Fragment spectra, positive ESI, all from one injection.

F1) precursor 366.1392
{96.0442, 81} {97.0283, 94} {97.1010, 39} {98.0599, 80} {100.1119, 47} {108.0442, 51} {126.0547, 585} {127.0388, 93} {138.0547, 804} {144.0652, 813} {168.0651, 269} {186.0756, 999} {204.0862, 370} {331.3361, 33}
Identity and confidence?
Putatively Glycan Lacto-N-biose (C14H25NO11, [M+H-H2O]+): CC(=O)NC1C(O)OC(CO)C(O)C1OC1OC(CO)C(O)C(O)C1O Regioisomers cannot be ruled out by MS2. Belongs to Organooxygen compounds. Observed at 46.1 min.
Peaks: 96.0442: C5H6NO+ | 97.0283: C5H5O2+ | 98.0599: C5H8NO+ | 126.0547: C6H8NO2+ | 127.0388: C6H7O3+ | 138.0547: C7H8NO2+ | 144.0652: C6H10NO3+ | 168.0651: C8H10NO3+ | 186.0756: C8H12NO4+ | 204.0862: C8H14NO5+

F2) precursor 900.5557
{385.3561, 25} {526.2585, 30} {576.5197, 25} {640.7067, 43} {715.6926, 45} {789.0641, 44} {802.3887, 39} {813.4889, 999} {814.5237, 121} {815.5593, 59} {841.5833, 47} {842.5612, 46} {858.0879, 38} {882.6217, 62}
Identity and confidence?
Lipid PI 38:6 (C47H79O13P, [M+NH4]+); chains and positions are not fixed. Another ion of the same compound would help confirm this. Observed at 42.8 min.
Peaks: 813.4889: C43H74O12P+ loss of C4H9NO | 814.5237: C43H77NO11P+ loss of C4H6O2

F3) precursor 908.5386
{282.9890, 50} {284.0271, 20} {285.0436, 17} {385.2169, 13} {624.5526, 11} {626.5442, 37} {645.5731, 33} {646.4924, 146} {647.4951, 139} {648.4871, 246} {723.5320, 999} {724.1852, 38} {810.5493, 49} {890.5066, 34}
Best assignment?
[M+H]+ of PS 46:12, C52H78NO10P (rule-based lipid annotation). Observed at 43.1 min.

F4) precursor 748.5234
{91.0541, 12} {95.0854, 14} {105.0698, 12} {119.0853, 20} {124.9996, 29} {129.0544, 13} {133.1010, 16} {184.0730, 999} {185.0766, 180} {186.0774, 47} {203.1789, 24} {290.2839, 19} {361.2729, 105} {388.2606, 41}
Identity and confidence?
Ion formula probably C43H75NO7P+. Class: Glycerophospholipids. Observed at 52.6 min.
Peaks: 184.0730: C5H15NO4P+ | 361.2729: C23H37O3+ | 388.2606: C20H39NO4P+

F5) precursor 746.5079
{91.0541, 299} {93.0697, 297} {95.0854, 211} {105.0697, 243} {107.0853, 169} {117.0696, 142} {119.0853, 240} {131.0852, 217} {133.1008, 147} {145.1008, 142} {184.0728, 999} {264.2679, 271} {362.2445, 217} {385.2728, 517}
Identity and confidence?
Ion formula C43H73NO7P+; adduct and structure open. Class: Glycerophospholipids. Observed at 51.2 min.
Peaks: 91.0541: C7H7+ | 93.0697: C7H9+ | 95.0854: C7H11+ | 105.0697: C8H9+ | 107.0853: C8H11+ | 117.0696: C9H9+ | 119.0853: C9H11+ | 131.0852: C10H11+ | 133.1008: C10H13+ | 145.1008: C11H13+ | 184.0728: C5H15NO4P+ | 264.2679: C18H34N+ | 362.2445: C18H37NO4P+ | 385.2728: C25H37O3+

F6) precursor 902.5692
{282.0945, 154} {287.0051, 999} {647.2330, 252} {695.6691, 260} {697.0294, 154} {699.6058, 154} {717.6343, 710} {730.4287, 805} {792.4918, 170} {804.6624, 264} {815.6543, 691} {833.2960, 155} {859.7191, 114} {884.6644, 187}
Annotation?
Ion formula C47H85NO13P+; adduct and structure open. Class: Glycerophospholipids. Another ion of the same compound would help confirm this. Observed at 45.0 min.
Peaks: 717.6343: C46H85O5+ | 730.4287: C37H65NO11P+ | 792.4918: C44H73O10P+•

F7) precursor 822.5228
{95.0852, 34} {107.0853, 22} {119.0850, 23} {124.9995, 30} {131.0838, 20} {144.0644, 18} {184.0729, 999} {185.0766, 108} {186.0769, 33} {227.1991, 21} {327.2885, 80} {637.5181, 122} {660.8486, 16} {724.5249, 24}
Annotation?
Likely formula C45H76NO10P ([M+H]+, ion C45H77NO10P+). Class: Glycerophospholipids. Observed at 47.6 min.
Peaks: 184.0729: C5H15NO4P+ | 327.2885: C20H39O3+

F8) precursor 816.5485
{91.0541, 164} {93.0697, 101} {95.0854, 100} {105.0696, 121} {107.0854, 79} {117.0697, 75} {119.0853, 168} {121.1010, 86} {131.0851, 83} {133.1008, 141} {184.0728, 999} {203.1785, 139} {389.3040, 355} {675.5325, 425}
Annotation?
Ion formula C47H79NO8P+; adduct and structure open. Class: Glycerophospholipids. Observed at 53.1 min.
Peaks: 91.0541: C7H7+ | 93.0697: C7H9+ | 95.0854: C7H11+ | 105.0696: C8H9+ | 107.0854: C8H11+ | 117.0697: C9H9+ | 119.0853: C9H11+ | 121.1010: C9H13+ | 131.0851: C10H11+ | 133.1008: C10H13+ | 184.0728: C5H15NO4P+ | 203.1785: C15H23+ | 389.3040: C25H41O3+ | 675.5325: C45H71O4+

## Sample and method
Source: Mus musculus
Instrument: LTQ Orbitrap Velos
Sample metadata: extract: MPLEx chloroform/methanol, lipid phase; material: brain cortex; time: 2 days; strain: C57BL/6J; treatment: mock (PBS); method: LC-MS/MS lipidomics, positive mode, C18 150 mm
Data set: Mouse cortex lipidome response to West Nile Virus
Tags: omics, lipidomics, WNV
